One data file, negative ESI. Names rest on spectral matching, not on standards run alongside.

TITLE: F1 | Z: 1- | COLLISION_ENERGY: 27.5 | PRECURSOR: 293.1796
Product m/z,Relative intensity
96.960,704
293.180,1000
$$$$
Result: Ion C14H29O4S-, likely [M-H]- of C14H30O4S; structure open. Confidence 0.95.
Ranked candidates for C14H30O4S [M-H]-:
  sodium-tetradecyl-sulfate, CCCCC(CC)CCC(CC(C)C)OS(=O)(=O)O: 41%
  Myristyl sulfate, CCCCCCCCCCCCCCOS(=O)(=O)O: 12%
  7-methyltridecyl hydrogen sulfate, CCCCCCC(C)CCCCCCOS(=O)(=O)O: 3%
  not listed: 44%
Peak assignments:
  293.180 = precursor
  96.960 = HO4S- loss of C14H28

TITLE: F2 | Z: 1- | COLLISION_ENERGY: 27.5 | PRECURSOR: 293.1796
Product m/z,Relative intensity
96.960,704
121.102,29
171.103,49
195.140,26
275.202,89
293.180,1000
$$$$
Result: Ion C14H29O4S-, likely [M-H]- of C14H30O4S; structure open. Confidence 0.95.
Ranked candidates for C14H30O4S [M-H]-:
  sodium-tetradecyl-sulfate, CCCCC(CC)CCC(CC(C)C)OS(=O)(=O)O: 43%
  Myristyl sulfate, CCCCCCCCCCCCCCOS(=O)(=O)O: 6%
  not listed: 51%
Peak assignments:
  293.180 = precursor
  171.103 = C9H15O3- loss of C5H14OS
  121.102 = C9H13- loss of C5H16O4S
  96.960 = HO4S- loss of C14H28

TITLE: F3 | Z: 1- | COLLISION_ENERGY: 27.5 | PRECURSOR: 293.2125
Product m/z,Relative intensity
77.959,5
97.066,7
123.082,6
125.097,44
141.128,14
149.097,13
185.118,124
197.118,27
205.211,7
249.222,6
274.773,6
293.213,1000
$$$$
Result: [M-H]- of FA 18:3;O, C18H30O3; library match, given at the level the spectrum supports. The places of the oxygens and of any double bond are not determined. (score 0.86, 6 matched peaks).
Peak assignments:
  293.213 = precursor
  249.222 = C17H29O- loss of CO2
  197.118 = C11H17O3- loss of C7H12
  185.118 = C10H17O3- loss of C8H12
  149.097 = C10H13O- loss of C8H16O2
  141.128 = C9H17O- loss of C9H12O2
  125.097 = C8H13O- loss of C10H16O2

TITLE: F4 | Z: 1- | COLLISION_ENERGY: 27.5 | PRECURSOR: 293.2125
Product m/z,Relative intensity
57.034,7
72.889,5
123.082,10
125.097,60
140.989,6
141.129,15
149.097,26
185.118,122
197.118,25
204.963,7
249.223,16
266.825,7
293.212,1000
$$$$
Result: C18H30O3, [M-H]-: FA 18:3;O or an isomer (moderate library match). The places of the oxygens and of any double bond are not determined. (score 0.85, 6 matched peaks).
Peak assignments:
  293.212 = precursor
  249.223 = C17H29O- loss of CO2
  197.118 = C11H17O3- loss of C7H12
  185.118 = C10H17O3- loss of C8H12
  149.097 = C10H13O- loss of C8H16O2
  141.129 = C9H17O- loss of C9H12O2
  125.097 = C8H13O- loss of C10H16O2

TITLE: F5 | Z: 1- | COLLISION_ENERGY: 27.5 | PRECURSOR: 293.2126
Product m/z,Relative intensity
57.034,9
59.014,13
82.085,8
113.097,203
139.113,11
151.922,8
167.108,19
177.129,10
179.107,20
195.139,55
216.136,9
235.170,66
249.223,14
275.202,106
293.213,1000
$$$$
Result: [M-H]- of C18H30O3. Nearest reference: FA 18:3;O; the fit is partial. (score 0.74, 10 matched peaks).
Peak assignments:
  293.213 = precursor
  275.202 = C18H27O2- loss of H2O
  249.223 = C17H29O- loss of CO2
  195.139 = C12H19O2- loss of C6H10O
  179.107 = C11H15O2- loss of C7H14O
  177.129 = C12H17O- loss of C6H12O2
  167.108 = C10H15O2- loss of C8H14O
  139.113 = C9H15O- loss of C9H14O2
  113.097 = C7H13O- loss of C11H16O2
  59.014 = C2H3O2-
  57.034 = C3H5O-

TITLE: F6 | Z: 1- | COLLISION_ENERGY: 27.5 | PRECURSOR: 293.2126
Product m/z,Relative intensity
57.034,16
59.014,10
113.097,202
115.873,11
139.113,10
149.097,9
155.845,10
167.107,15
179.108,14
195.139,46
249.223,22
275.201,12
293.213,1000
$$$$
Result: C18H30O3, [M-H]-: FA 18:3;O or an isomer (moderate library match). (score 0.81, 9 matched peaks).
Peak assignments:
  293.213 = precursor
  249.223 = C17H29O- loss of CO2
  195.139 = C12H19O2- loss of C6H10O
  179.108 = C11H15O2- loss of C7H14O
  167.107 = C10H15O2- loss of C8H14O
  139.113 = C9H15O- loss of C9H14O2
  113.097 = C7H13O- loss of C11H16O2
  59.014 = C2H3O2-
  57.034 = C3H5O-

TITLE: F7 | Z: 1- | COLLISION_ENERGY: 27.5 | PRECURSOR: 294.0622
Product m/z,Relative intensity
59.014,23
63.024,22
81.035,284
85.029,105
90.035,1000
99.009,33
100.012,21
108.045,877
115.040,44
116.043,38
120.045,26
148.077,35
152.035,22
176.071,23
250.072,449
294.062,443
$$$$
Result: Best formula C13H13NO7 as [M-H]-; not identified further.
Peak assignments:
  294.062 = precursor
  250.072 = C12H12NO5- loss of CO2
  115.040 = C5H7O3- loss of C8H5NO4
  108.045 = C6H6NO- loss of C7H6O6
  90.035 = C6H4N-
  85.029 = C4H5O2-
  81.035 = C5H5O-

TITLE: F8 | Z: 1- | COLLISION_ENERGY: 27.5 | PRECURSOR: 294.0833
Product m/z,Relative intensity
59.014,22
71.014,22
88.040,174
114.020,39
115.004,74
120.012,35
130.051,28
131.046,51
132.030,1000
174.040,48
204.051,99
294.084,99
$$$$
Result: The ion is C10H16NO9-. Confidence 0.99.
Peak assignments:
  294.084 = precursor
  204.051 = C7H10NO6- loss of C3H6O3
  174.040 = C6H8NO5- loss of C4H8O4
  132.030 = C4H6NO4- loss of C6H10O5
  115.004 = C4H3O4- loss of C6H13NO5
  88.040 = C3H6NO2-

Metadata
Source given for the study: Coptis chinensis
Mass spectrometer: Q Exactive
Study: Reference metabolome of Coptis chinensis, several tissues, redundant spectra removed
